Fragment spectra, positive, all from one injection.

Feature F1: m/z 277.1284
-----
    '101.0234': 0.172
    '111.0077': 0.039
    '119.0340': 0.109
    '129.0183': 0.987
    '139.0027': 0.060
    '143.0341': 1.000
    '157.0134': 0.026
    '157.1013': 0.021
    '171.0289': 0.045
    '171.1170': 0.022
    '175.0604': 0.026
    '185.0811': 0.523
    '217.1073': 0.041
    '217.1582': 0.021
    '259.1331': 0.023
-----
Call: Likely formula C12H20O7 ([M+H]+, ion C12H21O7+). Likely class: Carboxylic acids and derivatives. tR 7.3 min.
Peak assignments: m/z 217.1073 C10H17O5+; m/z 185.0811 C9H13O4+; m/z 143.0341 C6H7O4+; m/z 129.0183 C5H5O4+; m/z 119.0340 C4H7O4+; m/z 101.0234 C4H5O3+
Chance of each structure for C12H20O7 [M+H]+: CCCCOC(=O)CC(O)(CC(=O)OC)C(=O)OC 0.50; not listed 0.50

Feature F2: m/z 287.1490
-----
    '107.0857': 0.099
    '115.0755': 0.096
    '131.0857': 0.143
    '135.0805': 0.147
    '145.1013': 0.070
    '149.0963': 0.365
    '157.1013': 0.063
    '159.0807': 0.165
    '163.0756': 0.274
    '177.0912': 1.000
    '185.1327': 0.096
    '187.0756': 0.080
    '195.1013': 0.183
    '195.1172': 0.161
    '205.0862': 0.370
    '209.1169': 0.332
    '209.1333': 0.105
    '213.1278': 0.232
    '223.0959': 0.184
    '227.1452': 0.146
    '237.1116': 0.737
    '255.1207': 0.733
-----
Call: The ion is C14H23O6+. Another ion of the same compound would help confirm this. tR 7.3 min.
Peak assignments: m/z 237.1116 C13H17O4+; m/z 223.0959 C12H15O4+; m/z 209.1169 C12H17O3+; m/z 205.0862 C12H13O3+; m/z 195.1013 C11H15O3+; m/z 187.0756 C12H11O2+; m/z 177.0912 C11H13O2+; m/z 159.0807 C11H11O+; m/z 157.1013 C12H13+; m/z 149.0963 C10H13O+; m/z 135.0805 C9H11O+; m/z 115.0755 C6H11O2+; m/z 107.0857 C8H11+

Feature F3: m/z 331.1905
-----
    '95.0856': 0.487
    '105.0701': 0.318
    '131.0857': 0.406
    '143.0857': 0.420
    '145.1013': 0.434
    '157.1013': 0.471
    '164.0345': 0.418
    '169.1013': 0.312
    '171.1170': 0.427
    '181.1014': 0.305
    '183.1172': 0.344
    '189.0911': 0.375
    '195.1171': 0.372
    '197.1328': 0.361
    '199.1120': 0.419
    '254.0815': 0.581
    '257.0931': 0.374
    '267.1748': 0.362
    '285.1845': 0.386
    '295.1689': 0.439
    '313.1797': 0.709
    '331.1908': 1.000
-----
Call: The ion is C20H27O4+. tR 7.3 min.
Peak assignments: m/z 331.1908 C20H27O4+ (precursor); m/z 313.1797 C20H25O3+; m/z 295.1689 C20H23O2+; m/z 285.1845 C19H25O2+; m/z 267.1748 C19H23O+; m/z 199.1120 C14H15O+; m/z 197.1328 C15H17+; m/z 195.1171 C15H15+; m/z 189.0911 C12H13O2+; m/z 183.1172 C14H15+; m/z 181.1014 C14H13+; m/z 171.1170 C13H15+; m/z 169.1013 C13H13+; m/z 157.1013 C12H13+; m/z 143.0857 C11H11+; m/z 105.0701 C8H9+; m/z 95.0856 C7H11+

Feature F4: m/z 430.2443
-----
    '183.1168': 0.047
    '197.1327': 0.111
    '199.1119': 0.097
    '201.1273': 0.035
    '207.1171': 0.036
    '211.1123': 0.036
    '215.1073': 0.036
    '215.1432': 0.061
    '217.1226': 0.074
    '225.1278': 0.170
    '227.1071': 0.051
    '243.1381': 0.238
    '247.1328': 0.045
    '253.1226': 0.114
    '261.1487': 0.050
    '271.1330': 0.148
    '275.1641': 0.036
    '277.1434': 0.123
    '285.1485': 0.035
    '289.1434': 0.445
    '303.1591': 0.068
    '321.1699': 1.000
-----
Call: Likely formula C21H32O8 ([M+NH4]+, ion C21H36NO8+). tR 7.3 min.
Peak assignments: m/z 321.1699 C18H25O5+; m/z 303.1591 C18H23O4+; m/z 227.1071 C15H15O2+; m/z 225.1278 C16H17O+; m/z 217.1226 C14H17O2+; m/z 215.1432 C15H19O+; m/z 199.1119 C14H15O+; m/z 197.1327 C15H17+; m/z 183.1168 C14H15+

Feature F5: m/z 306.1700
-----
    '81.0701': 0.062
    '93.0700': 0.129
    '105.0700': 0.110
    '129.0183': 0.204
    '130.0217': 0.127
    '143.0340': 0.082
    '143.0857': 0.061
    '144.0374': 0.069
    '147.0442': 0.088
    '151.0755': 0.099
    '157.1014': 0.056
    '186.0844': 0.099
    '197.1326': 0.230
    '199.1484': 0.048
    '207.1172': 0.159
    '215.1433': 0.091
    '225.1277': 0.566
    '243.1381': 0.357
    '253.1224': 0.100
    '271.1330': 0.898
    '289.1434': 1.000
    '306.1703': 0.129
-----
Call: Likely formula C17H20O4 ([M+NH4]+, ion C17H24NO4+). tR 7.3 min.
Peak assignments: m/z 306.1703 C17H24NO4+ (precursor); m/z 289.1434 C17H21O4+; m/z 271.1330 C17H19O3+; m/z 253.1224 C17H17O2+; m/z 243.1381 C16H19O2+; m/z 225.1277 C16H17O+; m/z 215.1433 C15H19O+; m/z 207.1172 C16H15+; m/z 199.1484 C15H19+; m/z 197.1326 C15H17+; m/z 157.1014 C12H13+; m/z 151.0755 C9H11O2+; m/z 147.0442 C9H7O2+; m/z 143.0857 C11H11+; m/z 143.0340 C6H7O4+; m/z 129.0183 C5H5O4+; m/z 105.0700 C8H9+; m/z 93.0700 C7H9+; m/z 81.0701 C6H9+

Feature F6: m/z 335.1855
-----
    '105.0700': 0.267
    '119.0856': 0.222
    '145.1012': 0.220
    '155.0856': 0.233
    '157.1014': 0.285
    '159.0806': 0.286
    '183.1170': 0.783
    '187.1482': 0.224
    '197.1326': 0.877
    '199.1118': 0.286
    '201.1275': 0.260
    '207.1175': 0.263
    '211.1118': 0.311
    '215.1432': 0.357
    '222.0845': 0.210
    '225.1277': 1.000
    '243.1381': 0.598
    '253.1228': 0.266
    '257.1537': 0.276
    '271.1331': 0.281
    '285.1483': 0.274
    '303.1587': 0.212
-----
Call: The ion is C19H27O5+. tR 7.3 min.
Peak assignments: m/z 303.1587 C18H23O4+; m/z 285.1483 C18H21O3+; m/z 271.1331 C17H19O3+; m/z 257.1537 C17H21O2+; m/z 253.1228 C17H17O2+; m/z 243.1381 C16H19O2+; m/z 225.1277 C16H17O+; m/z 215.1432 C15H19O+; m/z 207.1175 C16H15+; m/z 201.1275 C14H17O+; m/z 199.1118 C14H15O+; m/z 197.1326 C15H17+; m/z 187.1482 C14H19+; m/z 183.1170 C14H15+; m/z 159.0806 C11H11O+; m/z 157.1014 C12H13+; m/z 155.0856 C12H11+; m/z 119.0856 C9H11+; m/z 105.0700 C8H9+

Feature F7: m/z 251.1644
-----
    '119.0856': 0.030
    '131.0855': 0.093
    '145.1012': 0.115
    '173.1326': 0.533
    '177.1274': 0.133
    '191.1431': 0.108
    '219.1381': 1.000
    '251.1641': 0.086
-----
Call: Likely formula C15H22O3 ([M+H]+, ion C15H23O3+). tR 7.3 min.
Peak assignments: m/z 251.1641 C15H23O3+ (precursor); m/z 219.1381 C14H19O2+; m/z 191.1431 C13H19O+; m/z 177.1274 C12H17O+; m/z 173.1326 C13H17+
Chance of each structure for C15H22O3 [M+H]+: C=C1C2CCC(C)(C)C1CCC(=O)C2C(=O)OC 0.06; 3-(2-adamantyl)-2-(methoxymethyl)prop-2-enoic acid, COCC(=CC1C2CC3CC(C2)CC1C3)C(=O)O 0.04; not listed 0.90

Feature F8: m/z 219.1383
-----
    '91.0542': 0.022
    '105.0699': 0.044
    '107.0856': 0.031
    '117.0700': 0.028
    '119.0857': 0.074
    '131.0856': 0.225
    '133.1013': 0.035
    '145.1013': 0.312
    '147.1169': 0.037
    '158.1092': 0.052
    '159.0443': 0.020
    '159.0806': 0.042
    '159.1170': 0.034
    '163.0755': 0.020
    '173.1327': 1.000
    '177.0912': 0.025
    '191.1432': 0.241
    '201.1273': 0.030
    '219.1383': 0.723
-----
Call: The ion is C14H19O2+. tR 7.4 min.
Peak assignments: m/z 219.1383 C14H19O2+ (precursor); m/z 191.1432 C13H19O+; m/z 173.1327 C13H17+; m/z 159.0806 C11H11O+; m/z 119.0857 C9H11+; m/z 105.0699 C8H9+

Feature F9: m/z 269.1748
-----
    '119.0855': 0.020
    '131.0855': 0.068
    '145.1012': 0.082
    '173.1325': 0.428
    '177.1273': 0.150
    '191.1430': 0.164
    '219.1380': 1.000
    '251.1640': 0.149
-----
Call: Likely formula C15H24O4 ([M+H]+, ion C15H25O4+). tR 7.4 min.
Peak assignments: m/z 251.1640 C15H23O3+; m/z 219.1380 C14H19O2+; m/z 191.1430 C13H19O+; m/z 177.1273 C12H17O+; m/z 173.1325 C13H17+

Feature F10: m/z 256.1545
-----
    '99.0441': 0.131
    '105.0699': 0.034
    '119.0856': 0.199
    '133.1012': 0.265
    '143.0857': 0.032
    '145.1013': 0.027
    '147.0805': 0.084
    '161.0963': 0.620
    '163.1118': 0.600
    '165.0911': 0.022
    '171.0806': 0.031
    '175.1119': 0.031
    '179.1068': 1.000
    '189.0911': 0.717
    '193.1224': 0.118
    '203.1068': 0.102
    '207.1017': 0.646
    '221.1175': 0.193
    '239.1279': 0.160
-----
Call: The ion is C13H22NO4+. tR 7.4 min.
Peak assignments: m/z 239.1279 C13H19O4+; m/z 221.1175 C13H17O3+; m/z 207.1017 C12H15O3+; m/z 203.1068 C13H15O2+; m/z 193.1224 C12H17O2+; m/z 189.0911 C12H13O2+; m/z 179.1068 C11H15O2+; m/z 163.1118 C11H15O+; m/z 161.0963 C11H13O+; m/z 147.0805 C10H11O+; m/z 133.1012 C10H13+; m/z 119.0856 C9H11+; m/z 99.0441 C5H7O2+

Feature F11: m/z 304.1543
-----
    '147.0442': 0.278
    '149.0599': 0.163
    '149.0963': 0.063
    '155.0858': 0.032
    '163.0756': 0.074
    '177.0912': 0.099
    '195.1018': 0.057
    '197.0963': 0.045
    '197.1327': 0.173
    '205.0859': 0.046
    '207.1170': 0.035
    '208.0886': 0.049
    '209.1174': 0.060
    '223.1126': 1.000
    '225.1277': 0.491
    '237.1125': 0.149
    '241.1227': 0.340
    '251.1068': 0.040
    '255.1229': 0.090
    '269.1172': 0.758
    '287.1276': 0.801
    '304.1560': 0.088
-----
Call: Likely formula C17H18O4 ([M+NH4]+, ion C17H22NO4+). tR 7.4 min.
Peak assignments: m/z 304.1560 C17H22NO4+ (precursor); m/z 287.1276 C17H19O4+; m/z 269.1172 C17H17O3+; m/z 251.1068 C17H15O2+; m/z 241.1227 C16H17O2+; m/z 237.1125 C13H17O4+; m/z 225.1277 C16H17O+; m/z 223.1126 C16H15O+; m/z 209.1174 C12H17O3+; m/z 205.0859 C12H13O3+; m/z 197.1327 C15H17+; m/z 197.0963 C14H13O+; m/z 195.1018 C11H15O3+; m/z 177.0912 C11H13O2+; m/z 163.0756 C10H11O2+; m/z 149.0963 C10H13O+; m/z 149.0599 C9H9O2+; m/z 147.0442 C9H7O2+

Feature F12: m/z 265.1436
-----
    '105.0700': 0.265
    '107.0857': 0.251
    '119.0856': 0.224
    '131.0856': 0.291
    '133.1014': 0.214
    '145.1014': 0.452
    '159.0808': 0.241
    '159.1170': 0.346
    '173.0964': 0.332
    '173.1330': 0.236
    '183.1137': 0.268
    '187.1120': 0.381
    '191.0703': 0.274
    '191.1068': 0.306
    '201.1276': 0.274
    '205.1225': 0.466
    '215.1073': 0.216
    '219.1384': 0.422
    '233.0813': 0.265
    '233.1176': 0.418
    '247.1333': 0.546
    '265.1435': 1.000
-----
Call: The ion is C15H21O4+. tR 7.4 min.
Peak assignments: m/z 265.1435 C15H21O4+ (precursor); m/z 247.1333 C15H19O3+; m/z 233.1176 C14H17O3+; m/z 219.1384 C14H19O2+; m/z 215.1073 C14H15O2+; m/z 205.1225 C13H17O2+; m/z 201.1276 C14H17O+; m/z 191.1068 C12H15O2+; m/z 191.0703 C11H11O3+; m/z 187.1120 C13H15O+; m/z 173.1330 C13H17+; m/z 173.0964 C12H13O+; m/z 159.1170 C12H15+; m/z 159.0808 C11H11O+; m/z 133.1014 C10H13+; m/z 119.0856 C9H11+; m/z 107.0857 C8H11+; m/z 105.0700 C8H9+

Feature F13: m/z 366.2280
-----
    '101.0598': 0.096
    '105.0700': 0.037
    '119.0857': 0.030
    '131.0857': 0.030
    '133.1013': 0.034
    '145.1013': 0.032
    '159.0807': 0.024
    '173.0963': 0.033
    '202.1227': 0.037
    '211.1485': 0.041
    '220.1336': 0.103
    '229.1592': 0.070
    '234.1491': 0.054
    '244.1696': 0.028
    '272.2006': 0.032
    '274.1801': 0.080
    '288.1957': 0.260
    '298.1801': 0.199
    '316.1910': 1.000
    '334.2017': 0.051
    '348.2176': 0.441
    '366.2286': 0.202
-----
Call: The ion is C20H32NO5+. tR 7.4 min.
Peak assignments: m/z 366.2286 C20H32NO5+ (precursor); m/z 348.2176 C20H30NO4+; m/z 334.2017 C19H28NO4+; m/z 316.1910 C19H26NO3+; m/z 298.1801 C19H24NO2+; m/z 288.1957 C18H26NO2+; m/z 274.1801 C17H24NO2+; m/z 234.1491 C14H20NO2+; m/z 229.1592 C16H21O+; m/z 220.1336 C13H18NO2+; m/z 101.0598 C5H9O2+

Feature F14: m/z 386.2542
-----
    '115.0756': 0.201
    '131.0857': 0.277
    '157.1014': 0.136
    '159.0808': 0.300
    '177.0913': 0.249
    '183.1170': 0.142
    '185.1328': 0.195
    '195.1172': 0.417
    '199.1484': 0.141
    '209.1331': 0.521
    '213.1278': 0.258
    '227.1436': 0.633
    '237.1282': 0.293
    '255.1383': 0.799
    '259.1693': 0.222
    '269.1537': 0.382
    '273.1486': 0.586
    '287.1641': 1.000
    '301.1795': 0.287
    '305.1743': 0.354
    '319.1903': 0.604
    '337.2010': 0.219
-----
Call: Likely formula C20H32O6 ([M+NH4]+, ion C20H36NO6+). tR 7.4 min.
Peak assignments: m/z 337.2010 C19H29O5+; m/z 319.1903 C19H27O4+; m/z 305.1743 C18H25O4+; m/z 301.1795 C19H25O3+; m/z 287.1641 C18H23O3+; m/z 273.1486 C17H21O3+; m/z 269.1537 C18H21O2+; m/z 259.1693 C17H23O2+; m/z 255.1383 C17H19O2+; m/z 209.1331 C16H17+; m/z 199.1484 C15H19+; m/z 195.1172 C15H15+; m/z 185.1328 C14H17+; m/z 183.1170 C14H15+; m/z 177.0913 C11H13O2+; m/z 159.0808 C11H11O+; m/z 157.1014 C12H13+; m/z 115.0756 C6H11O2+

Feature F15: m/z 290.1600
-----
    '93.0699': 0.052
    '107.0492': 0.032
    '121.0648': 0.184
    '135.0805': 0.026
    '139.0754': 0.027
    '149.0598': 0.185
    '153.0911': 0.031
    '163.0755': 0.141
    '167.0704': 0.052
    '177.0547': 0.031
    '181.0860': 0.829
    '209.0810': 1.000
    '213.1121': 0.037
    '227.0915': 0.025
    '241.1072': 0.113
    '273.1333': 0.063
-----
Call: Likely formula C13H20O6 ([M+NH4]+, ion C13H24NO6+). tR 7.4 min.
Peak assignments: m/z 273.1333 C13H21O6+; m/z 241.1072 C12H17O5+; m/z 209.0810 C11H13O4+; m/z 181.0860 C10H13O3+; m/z 163.0755 C10H11O2+; m/z 149.0598 C9H9O2+; m/z 121.0648 C8H9O+; m/z 93.0699 C7H9+
Chance of each structure for C13H20O6 [M+NH4]+: trimethyl hept-4-ene-1,1,7-tricarboxylate, COC(=O)CCC=CCCC(C(=O)OC)C(=O)OC 0.11; C=C(C(=O)OC)C(CCCCC(=O)OC)C(=O)OC (in silico) 0.03; not listed 0.86

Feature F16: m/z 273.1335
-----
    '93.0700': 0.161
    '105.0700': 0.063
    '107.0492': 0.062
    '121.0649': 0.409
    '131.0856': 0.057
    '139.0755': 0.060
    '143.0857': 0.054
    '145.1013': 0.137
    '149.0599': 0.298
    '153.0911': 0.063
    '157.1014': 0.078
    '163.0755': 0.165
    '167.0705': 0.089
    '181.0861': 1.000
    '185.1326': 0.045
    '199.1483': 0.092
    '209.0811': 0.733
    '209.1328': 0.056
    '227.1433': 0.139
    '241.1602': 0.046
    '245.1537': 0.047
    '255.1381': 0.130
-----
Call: Likely formula C13H20O6 ([M+H]+, ion C13H21O6+). tR 7.4 min.
Peak assignments: m/z 209.0811 C11H13O4+; m/z 181.0861 C10H13O3+; m/z 167.0705 C9H11O3+; m/z 163.0755 C10H11O2+; m/z 157.1014 C12H13+; m/z 153.0911 C9H13O2+; m/z 149.0599 C9H9O2+; m/z 143.0857 C11H11+; m/z 139.0755 C8H11O2+; m/z 121.0649 C8H9O+; m/z 107.0492 C7H7O+; m/z 105.0700 C8H9+; m/z 93.0700 C7H9+
Chance of each structure for C13H20O6 [M+H]+: trimethyl (E)-hept-3-ene-1,1,7-tricarboxylate, COC(=O)CCCC=CCC(C(=O)OC)C(=O)OC 0.12; C=C(C(=O)OC)C(CCCCC(=O)OC)C(=O)OC (in silico) 0.05; not listed 0.83

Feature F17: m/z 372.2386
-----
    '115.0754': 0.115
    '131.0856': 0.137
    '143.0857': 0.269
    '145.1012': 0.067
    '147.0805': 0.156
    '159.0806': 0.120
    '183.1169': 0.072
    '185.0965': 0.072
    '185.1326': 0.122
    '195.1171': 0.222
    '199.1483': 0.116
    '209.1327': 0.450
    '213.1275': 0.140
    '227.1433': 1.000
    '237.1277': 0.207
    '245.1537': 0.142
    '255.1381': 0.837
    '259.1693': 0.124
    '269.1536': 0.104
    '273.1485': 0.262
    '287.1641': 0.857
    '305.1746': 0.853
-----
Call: Likely formula C19H30O6 ([M+NH4]+, ion C19H34NO6+). tR 7.4 min.
Peak assignments: m/z 305.1746 C18H25O4+; m/z 287.1641 C18H23O3+; m/z 273.1485 C17H21O3+; m/z 269.1536 C18H21O2+; m/z 259.1693 C17H23O2+; m/z 255.1381 C17H19O2+; m/z 245.1537 C16H21O2+; m/z 227.1433 C16H19O+; m/z 209.1327 C16H17+; m/z 199.1483 C15H19+; m/z 195.1171 C15H15+; m/z 185.1326 C14H17+; m/z 185.0965 C13H13O+; m/z 183.1169 C14H15+; m/z 159.0806 C11H11O+; m/z 147.0805 C10H11O+; m/z 143.0857 C11H11+; m/z 115.0754 C6H11O2+

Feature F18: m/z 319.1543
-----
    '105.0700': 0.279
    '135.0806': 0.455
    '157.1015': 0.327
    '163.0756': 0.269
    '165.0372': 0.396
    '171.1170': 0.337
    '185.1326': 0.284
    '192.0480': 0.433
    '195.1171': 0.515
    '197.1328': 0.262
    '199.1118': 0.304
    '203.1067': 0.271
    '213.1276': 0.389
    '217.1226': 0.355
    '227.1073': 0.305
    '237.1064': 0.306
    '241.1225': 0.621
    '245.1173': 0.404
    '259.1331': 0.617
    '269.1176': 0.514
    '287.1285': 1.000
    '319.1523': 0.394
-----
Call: The ion is C18H23O5+. tR 7.5 min.
Peak assignments: m/z 319.1523 C18H23O5+ (precursor); m/z 287.1285 C17H19O4+; m/z 269.1176 C17H17O3+; m/z 259.1331 C16H19O3+; m/z 245.1173 C15H17O3+; m/z 241.1225 C16H17O2+; m/z 227.1073 C15H15O2+; m/z 217.1226 C14H17O2+; m/z 213.1276 C15H17O+; m/z 203.1067 C13H15O2+; m/z 199.1118 C14H15O+; m/z 197.1328 C15H17+; m/z 195.1171 C15H15+; m/z 185.1326 C14H17+; m/z 171.1170 C13H15+; m/z 163.0756 C10H11O2+; m/z 157.1015 C12H13+; m/z 135.0806 C9H11O+; m/z 105.0700 C8H9+

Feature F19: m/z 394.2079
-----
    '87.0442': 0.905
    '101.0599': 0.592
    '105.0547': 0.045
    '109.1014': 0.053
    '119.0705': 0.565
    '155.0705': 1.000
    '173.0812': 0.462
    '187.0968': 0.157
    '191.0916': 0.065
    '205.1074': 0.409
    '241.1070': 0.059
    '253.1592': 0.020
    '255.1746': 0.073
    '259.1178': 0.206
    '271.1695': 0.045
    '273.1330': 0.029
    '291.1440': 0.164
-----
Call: Likely formula C17H28O9 ([M+NH4]+, ion C17H32NO9+). Likely class: Carboxylic acids and derivatives. tR 7.5 min.
Peak assignments: m/z 291.1440 C13H23O7+; m/z 259.1178 C12H19O6+; m/z 205.1074 C9H17O5+; m/z 191.0916 C8H15O5+; m/z 187.0968 C9H15O4+; m/z 173.0812 C8H13O4+; m/z 155.0705 C8H11O3+; m/z 119.0705 C5H11O3+; m/z 109.1014 C8H13+; m/z 105.0547 C4H9O3+; m/z 101.0599 C5H9O2+; m/z 87.0442 C4H7O2+

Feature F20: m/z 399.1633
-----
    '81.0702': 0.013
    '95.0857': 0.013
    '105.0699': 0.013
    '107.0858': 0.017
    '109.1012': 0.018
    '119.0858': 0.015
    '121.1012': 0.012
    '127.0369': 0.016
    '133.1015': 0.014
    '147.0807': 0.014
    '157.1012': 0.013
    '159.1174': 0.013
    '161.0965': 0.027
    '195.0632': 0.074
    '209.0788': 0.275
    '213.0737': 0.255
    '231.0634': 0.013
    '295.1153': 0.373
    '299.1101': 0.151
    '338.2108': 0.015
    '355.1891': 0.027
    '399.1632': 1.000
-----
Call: Likely formula C17H28O9 ([M+Na]+, ion C17H28NaO9+). Likely class: Carboxylic acids and derivatives. tR 7.5 min.
Peak assignments: m/z 399.1632 C17H28NaO9+ (precursor); m/z 299.1101 C12H20NaO7+; m/z 295.1153 C13H20NaO6+; m/z 213.0737 C8H14NaO5+; m/z 209.0788 C9H14NaO4+; m/z 195.0632 C8H12NaO4+; m/z 161.0965 C11H13O+; m/z 127.0369 C4H8NaO3+; m/z 109.1012 C8H13+; m/z 107.0858 C8H11+
Chance of each structure for C17H28O9 [M+Na]+: COC(=O)CC(C)OC(=O)CC(C)OC(=O)CC(C)OC(=O)CC(C)O (in silico) 0.15; not listed 0.85

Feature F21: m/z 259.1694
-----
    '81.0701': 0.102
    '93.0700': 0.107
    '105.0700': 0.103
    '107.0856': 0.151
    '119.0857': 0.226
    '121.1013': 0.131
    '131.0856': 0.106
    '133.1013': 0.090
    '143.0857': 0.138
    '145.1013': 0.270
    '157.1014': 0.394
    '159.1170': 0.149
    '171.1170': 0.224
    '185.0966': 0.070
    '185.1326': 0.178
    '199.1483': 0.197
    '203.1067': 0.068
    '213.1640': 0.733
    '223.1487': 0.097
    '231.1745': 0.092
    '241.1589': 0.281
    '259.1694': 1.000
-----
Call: The ion is C17H23O2+. tR 7.5 min.
Peak assignments: m/z 259.1694 C17H23O2+ (precursor); m/z 241.1589 C17H21O+; m/z 231.1745 C16H23O+; m/z 223.1487 C17H19+; m/z 213.1640 C16H21+; m/z 203.1067 C13H15O2+; m/z 199.1483 C15H19+; m/z 185.1326 C14H17+; m/z 185.0966 C13H13O+; m/z 171.1170 C13H15+; m/z 159.1170 C12H15+; m/z 157.1014 C12H13+; m/z 143.0857 C11H11+; m/z 133.1013 C10H13+; m/z 121.1013 C9H13+; m/z 119.0857 C9H11+; m/z 107.0856 C8H11+; m/z 105.0700 C8H9+; m/z 93.0700 C7H9+; m/z 81.0701 C6H9+

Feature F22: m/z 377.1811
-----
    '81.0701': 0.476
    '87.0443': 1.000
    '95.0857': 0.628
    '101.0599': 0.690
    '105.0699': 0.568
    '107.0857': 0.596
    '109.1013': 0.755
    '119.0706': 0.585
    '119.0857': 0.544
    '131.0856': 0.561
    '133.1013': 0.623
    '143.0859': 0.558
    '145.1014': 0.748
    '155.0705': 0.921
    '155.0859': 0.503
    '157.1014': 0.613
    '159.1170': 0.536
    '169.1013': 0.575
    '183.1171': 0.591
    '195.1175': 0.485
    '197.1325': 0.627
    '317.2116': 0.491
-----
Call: Best ion formula, uncertain: C17H29O9+. tR 7.5 min.
Peak assignments: m/z 197.1325 C15H17+; m/z 195.1175 C15H15+; m/z 183.1171 C14H15+; m/z 169.1013 C13H13+; m/z 159.1170 C12H15+; m/z 157.1014 C12H13+; m/z 155.0859 C12H11+; m/z 155.0705 C8H11O3+; m/z 143.0859 C11H11+; m/z 133.1013 C10H13+; m/z 119.0857 C9H11+; m/z 119.0706 C5H11O3+; m/z 109.1013 C8H13+; m/z 107.0857 C8H11+; m/z 105.0699 C8H9+; m/z 101.0599 C5H9O2+; m/z 95.0857 C7H11+; m/z 87.0443 C4H7O2+; m/z 81.0701 C6H9+

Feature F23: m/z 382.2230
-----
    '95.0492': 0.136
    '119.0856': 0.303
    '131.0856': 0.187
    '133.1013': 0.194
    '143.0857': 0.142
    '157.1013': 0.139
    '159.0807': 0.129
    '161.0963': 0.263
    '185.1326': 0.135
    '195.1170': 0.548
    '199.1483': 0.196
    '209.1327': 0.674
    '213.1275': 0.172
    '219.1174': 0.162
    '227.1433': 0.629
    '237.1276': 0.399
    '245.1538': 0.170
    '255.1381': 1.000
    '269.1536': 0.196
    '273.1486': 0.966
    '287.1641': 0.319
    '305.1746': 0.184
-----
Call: Likely formula C20H28O6 ([M+NH4]+, ion C20H32NO6+). tR 7.5 min.
Peak assignments: m/z 305.1746 C18H25O4+; m/z 287.1641 C18H23O3+; m/z 273.1486 C17H21O3+; m/z 269.1536 C18H21O2+; m/z 255.1381 C17H19O2+; m/z 245.1538 C16H21O2+; m/z 237.1276 C17H17O+; m/z 219.1174 C17H15+; m/z 209.1327 C16H17+; m/z 199.1483 C15H19+; m/z 195.1170 C15H15+; m/z 185.1326 C14H17+; m/z 161.0963 C11H13O+; m/z 159.0807 C11H11O+; m/z 157.1013 C12H13+; m/z 143.0857 C11H11+; m/z 133.1013 C10H13+; m/z 119.0856 C9H11+; m/z 95.0492 C6H7O+

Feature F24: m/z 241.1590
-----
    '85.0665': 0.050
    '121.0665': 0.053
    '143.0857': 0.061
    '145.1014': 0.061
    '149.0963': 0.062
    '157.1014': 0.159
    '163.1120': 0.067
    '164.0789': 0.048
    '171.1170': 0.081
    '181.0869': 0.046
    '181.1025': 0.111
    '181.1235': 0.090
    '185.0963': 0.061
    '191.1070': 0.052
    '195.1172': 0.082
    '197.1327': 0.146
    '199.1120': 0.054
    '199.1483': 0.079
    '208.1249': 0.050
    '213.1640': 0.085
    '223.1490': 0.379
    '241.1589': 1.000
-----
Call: The ion is C17H21O+. Co-elutes with F21, which gives this ion as a fragment: possibly formed in the source. tR 7.5 min.
Peak assignments: m/z 241.1589 C17H21O+ (precursor); m/z 223.1490 C17H19+; m/z 213.1640 C16H21+; m/z 208.1249 C16H16+•; m/z 199.1483 C15H19+; m/z 199.1120 C14H15O+; m/z 197.1327 C15H17+; m/z 195.1172 C15H15+; m/z 185.0963 C13H13O+; m/z 171.1170 C13H15+; m/z 163.1120 C11H15O+; m/z 157.1014 C12H13+; m/z 149.0963 C10H13O+; m/z 143.0857 C11H11+

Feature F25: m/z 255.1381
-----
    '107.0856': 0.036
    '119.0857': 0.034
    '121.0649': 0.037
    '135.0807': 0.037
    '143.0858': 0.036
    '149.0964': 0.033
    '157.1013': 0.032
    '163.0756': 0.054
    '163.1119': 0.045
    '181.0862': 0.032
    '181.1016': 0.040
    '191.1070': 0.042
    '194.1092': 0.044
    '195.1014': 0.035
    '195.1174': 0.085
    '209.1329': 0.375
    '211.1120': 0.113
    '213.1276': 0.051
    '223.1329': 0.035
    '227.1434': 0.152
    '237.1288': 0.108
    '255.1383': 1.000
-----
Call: The ion is C17H19O2+. tR 7.6 min.
Peak assignments: m/z 255.1383 C17H19O2+ (precursor); m/z 227.1434 C16H19O+; m/z 213.1276 C15H17O+; m/z 211.1120 C15H15O+; m/z 209.1329 C16H17+; m/z 195.1174 C15H15+; m/z 194.1092 C15H14+•; m/z 191.1070 C12H15O2+; m/z 181.1016 C14H13+; m/z 163.1119 C11H15O+; m/z 163.0756 C10H11O2+; m/z 157.1013 C12H13+; m/z 149.0964 C10H13O+; m/z 143.0858 C11H11+; m/z 135.0807 C9H11O+; m/z 121.0649 C8H9O+; m/z 119.0857 C9H11+; m/z 107.0856 C8H11+

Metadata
Source given for the study: environmental samples
MS platform: Q Exactive
Study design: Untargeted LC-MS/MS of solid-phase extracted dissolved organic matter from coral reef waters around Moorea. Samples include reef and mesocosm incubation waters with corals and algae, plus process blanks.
Setting: coral reef, Moorea
Extract: solid-phase extraction (PPL)
Material: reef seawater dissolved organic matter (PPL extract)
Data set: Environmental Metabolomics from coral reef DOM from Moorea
